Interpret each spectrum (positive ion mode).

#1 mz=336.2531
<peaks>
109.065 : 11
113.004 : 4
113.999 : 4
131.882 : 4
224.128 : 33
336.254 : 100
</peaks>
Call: Ion formula C20H34NO3+; adduct and structure open. It comes off at 7.8 min.
Annotated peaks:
  109.065: C7H9O+
  224.128: C12H18NO3+
  336.254: precursor

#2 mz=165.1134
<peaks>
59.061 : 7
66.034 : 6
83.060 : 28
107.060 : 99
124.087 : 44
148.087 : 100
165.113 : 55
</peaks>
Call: Ion formula C8H13N4+; adduct and structure open. It comes off at 11.8 min.
Annotated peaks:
  59.061: C2H7N2+
  66.034: C4H4N+
  83.060: C4H7N2+
  107.060: C6H7N2+
  124.087: C6H10N3+
  148.087: C8H10N3+
  165.113: precursor

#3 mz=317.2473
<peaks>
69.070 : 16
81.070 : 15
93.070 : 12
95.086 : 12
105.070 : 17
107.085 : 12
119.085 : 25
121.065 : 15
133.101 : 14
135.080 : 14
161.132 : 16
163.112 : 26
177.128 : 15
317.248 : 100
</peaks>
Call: Ion formula C21H33O2+; adduct and structure open. It comes off at 7.8 min.
Annotated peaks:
  69.070: C5H9+
  81.070: C6H9+
  93.070: C7H9+
  95.086: C7H11+
  105.070: C8H9+
  107.085: C8H11+
  119.085: C9H11+
  121.065: C8H9O+
  133.101: C10H13+
  135.080: C9H11O+
  161.132: C12H17+
  163.112: C11H15O+
  177.128: C12H17O+
  317.248: precursor

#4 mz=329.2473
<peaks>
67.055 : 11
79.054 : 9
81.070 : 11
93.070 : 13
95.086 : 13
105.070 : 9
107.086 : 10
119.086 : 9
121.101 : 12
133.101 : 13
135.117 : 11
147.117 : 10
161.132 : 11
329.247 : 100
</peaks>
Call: Ion formula C22H33O2+; adduct and structure open. Likely class: Fatty Acyls. It comes off at 7.8 min.
Annotated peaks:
  67.055: C5H7+
  79.054: C6H7+
  81.070: C6H9+
  93.070: C7H9+
  95.086: C7H11+
  105.070: C8H9+
  107.086: C8H11+
  119.086: C9H11+
  121.101: C9H13+
  133.101: C10H13+
  135.117: C10H15+
  147.117: C11H15+
  161.132: C12H17+
  329.247: precursor

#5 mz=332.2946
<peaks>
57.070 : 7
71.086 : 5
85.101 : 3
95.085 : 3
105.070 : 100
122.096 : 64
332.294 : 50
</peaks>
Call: Likely formula C22H37NO ([M+H]+, ion C22H38NO+). Likely class: Fatty Acyls. It comes off at 8.2 min.
Annotated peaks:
  57.070: C4H9+
  71.086: C5H11+
  105.070: C8H9+
  122.096: C8H12N+
  332.294: precursor
Chance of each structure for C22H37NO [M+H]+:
  phenylethylamide 331, CCCCCCCCCCCCCC(=O)NCCc1ccccc1 30%
  something else 70%

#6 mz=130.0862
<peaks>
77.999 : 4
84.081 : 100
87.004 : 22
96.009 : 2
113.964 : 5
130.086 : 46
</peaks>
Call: Likely formula C6H11NO2 ([M+H]+, ion C6H12NO2+). Likely class: Carboxylic acids and derivatives. It comes off at 7.3 min.
Annotated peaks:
  84.081: C5H10N+
  130.086: precursor
Chance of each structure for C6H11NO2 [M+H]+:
  Pipecolic acid, O=C(O)C1CCCCN1 30%
  something else 70%

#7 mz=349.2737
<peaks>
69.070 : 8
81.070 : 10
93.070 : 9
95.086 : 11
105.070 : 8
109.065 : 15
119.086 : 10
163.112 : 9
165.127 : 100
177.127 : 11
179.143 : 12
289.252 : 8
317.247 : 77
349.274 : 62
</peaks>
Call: Ion formula C22H37O3+; adduct and structure open. It comes off at 7.7 min.
Annotated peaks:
  69.070: C5H9+
  81.070: C6H9+
  93.070: C7H9+
  95.086: C7H11+
  105.070: C8H9+
  109.065: C7H9O+
  119.086: C9H11+
  163.112: C11H15O+
  165.127: C11H17O+
  177.127: C12H17O+
  179.143: C12H19O+
  289.252: C20H33O+
  317.247: C21H33O2+
  349.274: precursor

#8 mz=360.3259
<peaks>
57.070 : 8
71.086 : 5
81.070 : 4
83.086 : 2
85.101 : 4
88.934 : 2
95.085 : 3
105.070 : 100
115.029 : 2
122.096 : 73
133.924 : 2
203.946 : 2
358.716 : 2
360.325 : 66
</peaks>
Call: Likely formula C24H41NO ([M+H]+, ion C24H42NO+). Likely class: Fatty Acyls. It comes off at 8.8 min.
Annotated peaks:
  57.070: C4H9+
  71.086: C5H11+
  85.101: C6H13+
  105.070: C8H9+
  122.096: C8H12N+
  360.325: precursor
Chance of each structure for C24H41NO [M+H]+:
  C16 0 N-Acyl 2-phenylethylamine, CCCCCCCCCCCCCCCC(=O)NCCc1ccccc1 30%
  something else 70%

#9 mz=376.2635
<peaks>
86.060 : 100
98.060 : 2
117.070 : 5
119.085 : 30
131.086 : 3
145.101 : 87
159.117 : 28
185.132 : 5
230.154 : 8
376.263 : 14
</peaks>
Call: Ion formula probably C26H34NO+. It comes off at 7.4 min.
Annotated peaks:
  86.060: C4H8NO+
  117.070: C9H9+
  119.085: C9H11+
  145.101: C11H13+
  159.117: C12H15+
  185.132: C14H17+
  230.154: C15H20NO+
  376.263: precursor

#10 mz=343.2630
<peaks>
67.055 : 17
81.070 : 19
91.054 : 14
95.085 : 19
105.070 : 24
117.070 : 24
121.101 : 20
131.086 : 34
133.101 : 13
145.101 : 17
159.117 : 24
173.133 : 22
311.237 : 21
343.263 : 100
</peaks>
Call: Ion formula C23H35O2+; adduct and structure open. It comes off at 7.6 min.
Annotated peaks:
  67.055: C5H7+
  81.070: C6H9+
  91.054: C7H7+
  95.085: C7H11+
  105.070: C8H9+
  117.070: C9H9+
  121.101: C9H13+
  131.086: C10H11+
  133.101: C10H13+
  145.101: C11H13+
  159.117: C12H15+
  173.133: C13H17+
  311.237: C22H31O+
  343.263: precursor

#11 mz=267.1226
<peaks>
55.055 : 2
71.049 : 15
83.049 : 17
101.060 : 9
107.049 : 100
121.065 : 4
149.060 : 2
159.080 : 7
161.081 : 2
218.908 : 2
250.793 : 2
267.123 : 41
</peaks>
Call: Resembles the [M+H-H2O]+ spectrum of Phomopsolid B (CC=C(C)C(=O)OC1C=CC(=O)OC1C=CC(O)C(C)O, m/z 279.1227); the precursor differs by -C. That gives C14H19O5+. Treat the relationship as a lead only. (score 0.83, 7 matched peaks). It comes off at 7.9 min.
Annotated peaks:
  55.055: C4H7+
  71.049: C4H7O+
  83.049: C5H7O+
  101.060: C5H9O2+
  107.049: C7H7O+
  121.065: C8H9O+
  149.060: C9H9O2+
  267.123: precursor

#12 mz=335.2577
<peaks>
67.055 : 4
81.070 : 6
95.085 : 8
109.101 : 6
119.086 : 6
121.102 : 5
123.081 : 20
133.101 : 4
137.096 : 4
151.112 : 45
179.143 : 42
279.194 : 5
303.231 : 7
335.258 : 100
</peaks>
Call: Ion formula C21H35O3+; adduct and structure open. It comes off at 8.4 min.
Annotated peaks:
  67.055: C5H7+
  81.070: C6H9+
  95.085: C7H11+
  109.101: C8H13+
  119.086: C9H11+
  121.102: C9H13+
  123.081: C8H11O+
  133.101: C10H13+
  137.096: C9H13O+
  151.112: C10H15O+
  179.143: C12H19O+
  303.231: C20H31O2+
  335.258: precursor

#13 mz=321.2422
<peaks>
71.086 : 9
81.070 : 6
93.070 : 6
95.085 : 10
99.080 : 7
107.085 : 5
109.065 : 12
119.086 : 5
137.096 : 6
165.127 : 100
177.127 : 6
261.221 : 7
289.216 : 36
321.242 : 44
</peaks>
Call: Ion formula C20H33O3+; adduct and structure open. It comes off at 7.1 min.
Annotated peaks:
  71.086: C5H11+
  81.070: C6H9+
  93.070: C7H9+
  95.085: C7H11+
  99.080: C6H11O+
  107.085: C8H11+
  109.065: C7H9O+
  119.086: C9H11+
  137.096: C9H13O+
  165.127: C11H17O+
  177.127: C12H17O+
  261.221: C18H29O+
  289.216: C19H29O2+
  321.242: precursor

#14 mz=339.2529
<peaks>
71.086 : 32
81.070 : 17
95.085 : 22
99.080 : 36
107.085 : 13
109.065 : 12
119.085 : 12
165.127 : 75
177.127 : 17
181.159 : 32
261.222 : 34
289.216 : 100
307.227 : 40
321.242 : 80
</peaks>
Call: Ion formula C20H35O4+; adduct and structure open. It comes off at 7.1 min.
Annotated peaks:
  71.086: C5H11+
  81.070: C6H9+
  95.085: C7H11+
  99.080: C6H11O+
  107.085: C8H11+
  109.065: C7H9O+
  119.085: C9H11+
  165.127: C11H17O+
  177.127: C12H17O+
  181.159: C12H21O+
  261.222: C18H29O+
  289.216: C19H29O2+
  307.227: C19H31O3+
  321.242: C20H33O3+

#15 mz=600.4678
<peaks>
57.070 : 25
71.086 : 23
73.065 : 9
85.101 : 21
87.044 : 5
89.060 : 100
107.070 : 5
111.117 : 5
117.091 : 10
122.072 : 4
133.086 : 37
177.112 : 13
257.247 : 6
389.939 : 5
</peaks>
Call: Level 2: Polidocanol | C30H62O10 | [M+NH4]+ | CCCCCCCCCCCCOCCOCCOCCOCCOCCOCCOCCOCCOCCO Chain, branch and double-bond positions are not determined. (Organic oxygen compounds > Organooxygen compounds). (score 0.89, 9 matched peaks). It comes off at 7.1 min.
Annotated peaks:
  57.070: C4H9+
  71.086: C5H11+
  73.065: C4H9O+
  85.101: C6H13+
  89.060: C4H9O2+
  117.091: C6H13O2+
  133.086: C6H13O3+
  177.112: C8H17O4+
  257.247: C16H33O2+

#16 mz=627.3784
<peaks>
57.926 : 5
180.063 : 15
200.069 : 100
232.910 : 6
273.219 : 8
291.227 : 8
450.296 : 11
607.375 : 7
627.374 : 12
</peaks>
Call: Unknown. It comes off at 8.4 min.

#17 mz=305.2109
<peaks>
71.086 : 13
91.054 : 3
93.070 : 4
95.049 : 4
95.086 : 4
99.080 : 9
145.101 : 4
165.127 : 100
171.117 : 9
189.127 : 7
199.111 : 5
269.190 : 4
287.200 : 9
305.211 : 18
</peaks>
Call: Ion formula C19H29O3+; adduct and structure open. It comes off at 7.1 min.
Annotated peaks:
  71.086: C5H11+
  93.070: C7H9+
  95.049: C6H7O+
  99.080: C6H11O+
  165.127: C11H17O+
  171.117: C13H15+
  189.127: C13H17O+
  287.200: C19H27O2+
  305.211: precursor

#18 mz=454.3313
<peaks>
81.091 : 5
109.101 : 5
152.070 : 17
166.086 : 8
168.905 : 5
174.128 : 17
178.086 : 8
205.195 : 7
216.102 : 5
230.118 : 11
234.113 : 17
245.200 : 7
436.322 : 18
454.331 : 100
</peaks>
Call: Likely formula C29H43NO3 ([M+H]+, ion C29H44NO3+). It comes off at 7.5 min.
Annotated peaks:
  109.101: C8H13+
  152.070: C8H10NO2+
  166.086: C9H12NO2+
  174.128: C12H16N+
  178.086: C10H12NO2+
  205.195: C15H25+
  216.102: C13H14NO2+
  230.118: C14H16NO2+
  234.113: C13H16NO3+
  436.322: C29H42NO2+
  454.331: precursor

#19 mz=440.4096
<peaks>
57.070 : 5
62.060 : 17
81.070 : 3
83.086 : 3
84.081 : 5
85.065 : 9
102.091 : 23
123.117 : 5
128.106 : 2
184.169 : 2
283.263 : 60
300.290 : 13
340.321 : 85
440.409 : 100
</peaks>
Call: Likely formula C27H53NO3 ([M+H]+, ion C27H54NO3+). Likely class: Fatty Acyls. It comes off at 7.3 min.
Annotated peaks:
  57.070: C4H9+
  62.060: C2H8NO+
  84.081: C5H10N+
  85.065: C5H9O+
  102.091: C5H12NO+
  123.117: C9H15+
  283.263: C18H35O2+
  300.290: C18H38NO2+
  340.321: C21H42NO2+
  440.409: precursor
Chance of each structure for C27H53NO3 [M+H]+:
  CCCCCCCCCCCCCCCC(=O)OCCN1C(C)(C)CC(O)CC1(C)C (in silico) 20%
  something else 80%

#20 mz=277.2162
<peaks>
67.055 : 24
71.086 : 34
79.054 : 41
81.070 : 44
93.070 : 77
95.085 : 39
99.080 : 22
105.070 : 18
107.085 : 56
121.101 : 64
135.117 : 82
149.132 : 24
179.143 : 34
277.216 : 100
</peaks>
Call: Ion formula C18H29O2+; adduct and structure open. Possibly formed in the source. It comes off at 7.5 min.
Annotated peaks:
  67.055: C5H7+
  71.086: C5H11+
  79.054: C6H7+
  81.070: C6H9+
  93.070: C7H9+
  95.085: C7H11+
  99.080: C6H11O+
  105.070: C8H9+
  107.085: C8H11+
  121.101: C9H13+
  135.117: C10H15+
  149.132: C11H17+
  179.143: C12H19O+
  277.216: precursor

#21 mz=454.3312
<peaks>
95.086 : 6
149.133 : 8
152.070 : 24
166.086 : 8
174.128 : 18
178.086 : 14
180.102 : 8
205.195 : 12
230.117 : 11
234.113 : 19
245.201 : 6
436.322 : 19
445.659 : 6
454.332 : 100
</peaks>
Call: Ion formula C29H44NO3+; adduct and structure open. It comes off at 7.9 min.
Annotated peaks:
  95.086: C7H11+
  149.133: C11H17+
  152.070: C8H10NO2+
  166.086: C9H12NO2+
  174.128: C12H16N+
  178.086: C10H12NO2+
  180.102: C10H14NO2+
  205.195: C15H25+
  230.117: C14H16NO2+
  234.113: C13H16NO3+
  436.322: C29H42NO2+
  454.332: precursor

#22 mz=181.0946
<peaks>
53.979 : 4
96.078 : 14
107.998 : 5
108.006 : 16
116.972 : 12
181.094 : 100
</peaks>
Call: Likely formula C7H14N2O2 ([M+Na]+, ion C7H14N2NaO2+). It comes off at 9.6 min.
Annotated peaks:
  96.078: C4H11NNa+
  108.006: C3H3NNaO2+
  181.094: precursor
Chance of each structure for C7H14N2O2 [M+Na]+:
  N-(diethylcarbamoyl)acetamide, CCN(CC)C(=O)NC(C)=O 16%
  something else 84%

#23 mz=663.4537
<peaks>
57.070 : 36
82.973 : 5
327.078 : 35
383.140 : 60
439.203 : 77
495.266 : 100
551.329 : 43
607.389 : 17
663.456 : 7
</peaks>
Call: Unknown. It comes off at 10.6 min.

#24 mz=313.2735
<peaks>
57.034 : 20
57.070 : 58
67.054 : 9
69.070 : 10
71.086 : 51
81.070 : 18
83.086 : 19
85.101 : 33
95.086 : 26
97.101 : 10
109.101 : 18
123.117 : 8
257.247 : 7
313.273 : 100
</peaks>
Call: Ion formula C19H37O3+; adduct and structure open. Likely class: Glycerolipids. It comes off at 7.8 min.
Annotated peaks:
  57.034: C3H5O+
  57.070: C4H9+
  67.054: C5H7+
  69.070: C5H9+
  71.086: C5H11+
  81.070: C6H9+
  83.086: C6H11+
  85.101: C6H13+
  95.086: C7H11+
  97.101: C7H13+
  109.101: C8H13+
  123.117: C9H15+
  257.247: C16H33O2+
  313.273: precursor

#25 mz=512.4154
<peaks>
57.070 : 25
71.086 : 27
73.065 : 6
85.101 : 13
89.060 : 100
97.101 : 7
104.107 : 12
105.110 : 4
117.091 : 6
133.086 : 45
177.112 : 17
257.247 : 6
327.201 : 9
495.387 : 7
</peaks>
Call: Ion formula C26H58NO8+; adduct and structure open. Likely class: Organooxygen compounds. It comes off at 7.1 min.
Annotated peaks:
  57.070: C4H9+
  71.086: C5H11+
  73.065: C4H9O+
  85.101: C6H13+
  89.060: C4H9O2+
  97.101: C7H13+
  117.091: C6H13O2+
  133.086: C6H13O3+
  177.112: C8H17O4+
  257.247: C16H33O2+
  327.201: C14H31O8+

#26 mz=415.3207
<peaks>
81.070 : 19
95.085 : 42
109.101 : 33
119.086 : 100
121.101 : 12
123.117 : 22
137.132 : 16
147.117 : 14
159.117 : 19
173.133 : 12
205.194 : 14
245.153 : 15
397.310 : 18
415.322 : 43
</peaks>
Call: Likely formula C27H42O3 ([M+H]+, ion C27H43O3+). It comes off at 7.6 min.
Annotated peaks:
  81.070: C6H9+
  95.085: C7H11+
  109.101: C8H13+
  119.086: C9H11+
  121.101: C9H13+
  123.117: C9H15+
  137.132: C10H17+
  147.117: C11H15+
  159.117: C12H15+
  173.133: C13H17+
  205.194: C15H25+
  245.153: C16H21O2+
  397.310: C27H41O2+
  415.322: precursor

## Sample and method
Source given for the study: environmental samples
Instrument: Q Exactive
Preparation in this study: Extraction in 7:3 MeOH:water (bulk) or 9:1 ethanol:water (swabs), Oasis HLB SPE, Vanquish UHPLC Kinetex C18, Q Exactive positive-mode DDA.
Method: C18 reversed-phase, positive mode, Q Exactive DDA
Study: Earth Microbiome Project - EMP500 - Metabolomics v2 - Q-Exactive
